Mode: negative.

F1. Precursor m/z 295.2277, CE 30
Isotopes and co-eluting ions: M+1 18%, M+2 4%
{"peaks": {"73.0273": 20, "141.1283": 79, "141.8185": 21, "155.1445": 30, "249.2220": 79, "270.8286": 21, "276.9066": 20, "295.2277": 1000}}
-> The ion is C18H31O3-. (p = 0.99). It comes off at 14.1 min.
Peaks:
141.1283 C9H17O-
155.1445 C10H19O-
249.2220 C17H29O- loss of CH2O2
295.2277 C18H31O3- precursor

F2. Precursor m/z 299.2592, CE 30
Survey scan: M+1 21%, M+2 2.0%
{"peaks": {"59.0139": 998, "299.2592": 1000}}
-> The ion is C18H35O3-. (p = 0.93). It comes off at 14.9 min.
Peaks:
59.0139 C2H3O2-
299.2592 C18H35O3- precursor

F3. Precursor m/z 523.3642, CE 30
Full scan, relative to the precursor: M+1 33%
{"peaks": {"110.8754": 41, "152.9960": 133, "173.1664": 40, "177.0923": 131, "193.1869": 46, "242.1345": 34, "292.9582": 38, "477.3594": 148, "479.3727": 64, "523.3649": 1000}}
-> The ion is C30H51O7-. (p = 0.97). It comes off at 13.6 min.
Peaks:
177.0923 C11H13O2-
477.3594 C29H49O5- loss of CH2O2
479.3727 C29H51O5- loss of CO2
523.3649 C30H51O7- precursor

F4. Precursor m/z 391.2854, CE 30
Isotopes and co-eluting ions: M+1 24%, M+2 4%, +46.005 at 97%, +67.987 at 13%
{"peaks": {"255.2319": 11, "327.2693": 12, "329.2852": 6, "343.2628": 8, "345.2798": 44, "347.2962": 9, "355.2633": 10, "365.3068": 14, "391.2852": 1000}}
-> Deoxycholic acid, C24H40O4, [M-H]-, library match (level 2). SMILES CC(CCC(=O)O)C1CCC2C3CCC4CC(O)CCC4(C)C3CC(O)C12C The isomer ChenoDeoxyCholic acid (CC(CCC(=O)O)C1CCC2C3C(O)CC4CC(O)CCC4(C)C3CCC12C) fits about as well. (Steroids and steroid derivatives). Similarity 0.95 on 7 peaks. It comes off at 13.3 min.
Peaks:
327.2693 C23H35O- loss of CH2O2 + H2O
329.2852 C23H37O- loss of CH2O3
343.2628 C23H35O2- loss of CH4O2
345.2798 C23H37O2- loss of CH2O2
347.2962 C23H39O2- loss of CO2
355.2633 C24H35O2- loss of 2 H2O
391.2852 C24H39O4- precursor

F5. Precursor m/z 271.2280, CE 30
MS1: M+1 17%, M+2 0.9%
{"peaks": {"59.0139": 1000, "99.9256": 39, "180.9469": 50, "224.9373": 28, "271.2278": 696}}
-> The ion is C16H31O3-. Likely class: Fatty Acyls. (p = 0.99). It comes off at 14.2 min.
Peaks:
59.0139 C2H3O2-
271.2278 C16H31O3- precursor

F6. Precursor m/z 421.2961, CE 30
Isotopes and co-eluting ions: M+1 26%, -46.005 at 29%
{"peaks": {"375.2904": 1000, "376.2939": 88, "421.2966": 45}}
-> The ion is C25H41O5-. (p = 1.00). It comes off at 13.6 min.
Peaks:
375.2904 C24H39O3- loss of CH2O2
421.2966 C25H41O5- precursor

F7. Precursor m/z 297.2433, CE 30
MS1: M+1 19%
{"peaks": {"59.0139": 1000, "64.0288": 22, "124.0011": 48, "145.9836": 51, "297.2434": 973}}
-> The ion is C18H33O3-. (p = 0.98). It comes off at 14.3 min.
Peaks:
59.0139 C2H3O2-
297.2434 C18H33O3- precursor

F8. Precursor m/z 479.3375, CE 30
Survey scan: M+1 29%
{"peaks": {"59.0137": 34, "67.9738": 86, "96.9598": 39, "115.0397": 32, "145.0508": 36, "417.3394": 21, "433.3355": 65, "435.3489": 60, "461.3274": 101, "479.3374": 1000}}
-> The ion is C28H47O6-. (p = 0.94). It comes off at 13.7 min.
Peaks:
59.0137 C2H3O2-
115.0397 C5H7O3-
145.0508 C6H9O4-
417.3394 C27H45O3- loss of CH2O3
435.3489 C27H47O4- loss of CO2
461.3274 C28H45O5- loss of H2O
479.3374 C28H47O6- precursor

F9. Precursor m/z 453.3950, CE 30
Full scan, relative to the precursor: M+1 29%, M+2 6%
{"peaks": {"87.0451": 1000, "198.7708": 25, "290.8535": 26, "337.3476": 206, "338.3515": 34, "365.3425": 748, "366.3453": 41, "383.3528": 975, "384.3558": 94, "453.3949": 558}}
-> The ion is C28H53O4-. Likely class: Fatty Acyls. (p = 1.00). It comes off at 15.2 min.
Peaks:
87.0451 C4H7O2-
337.3476 C23H45O-
365.3425 C24H45O2- loss of C4H8O2
383.3528 C24H47O3- loss of C4H6O
453.3949 C28H53O4- precursor

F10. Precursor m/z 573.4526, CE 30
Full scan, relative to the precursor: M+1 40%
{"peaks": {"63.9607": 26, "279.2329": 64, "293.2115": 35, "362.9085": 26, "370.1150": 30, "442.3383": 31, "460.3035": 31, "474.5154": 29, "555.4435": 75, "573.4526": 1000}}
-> The ion is C36H61O5-. (p = 0.94). It comes off at 15.8 min.
Peaks:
279.2329 C18H31O2-
293.2115 C18H29O3-
555.4435 C36H59O4- loss of H2O
573.4526 C36H61O5- precursor
Ranked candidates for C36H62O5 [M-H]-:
CCCCCC=CCC=CCCCCCCCC(=O)OC(CCCCCCCC(=O)CC=CCCCCC)C(=O)O (0.10)
CCCCCC=CCC=CCCCCCCCC(=O)OOOC(=O)CCCCCCCC=CCC=CCCCCC (0.05)
other (0.85)

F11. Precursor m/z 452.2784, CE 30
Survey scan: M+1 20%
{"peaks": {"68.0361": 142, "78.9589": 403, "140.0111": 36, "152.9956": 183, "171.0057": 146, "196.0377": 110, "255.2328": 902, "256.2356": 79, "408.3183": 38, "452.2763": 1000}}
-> lysophosphatidylethanolamine; LPE 16:0; C21H44NO7P; [M-H]-. The spectrum gives chain length, not branching or attachment site. It comes off at 13.4 min.
Peaks:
78.9589 O3P-
152.9956 C3H6O5P-
171.0057 C3H8O6P-
196.0377 C5H11NO5P-
255.2328 C16H31O2-
452.2763 C21H43NO7P- precursor

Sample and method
MS platform: Thermo Scientific Q Exactive Plus
Accession: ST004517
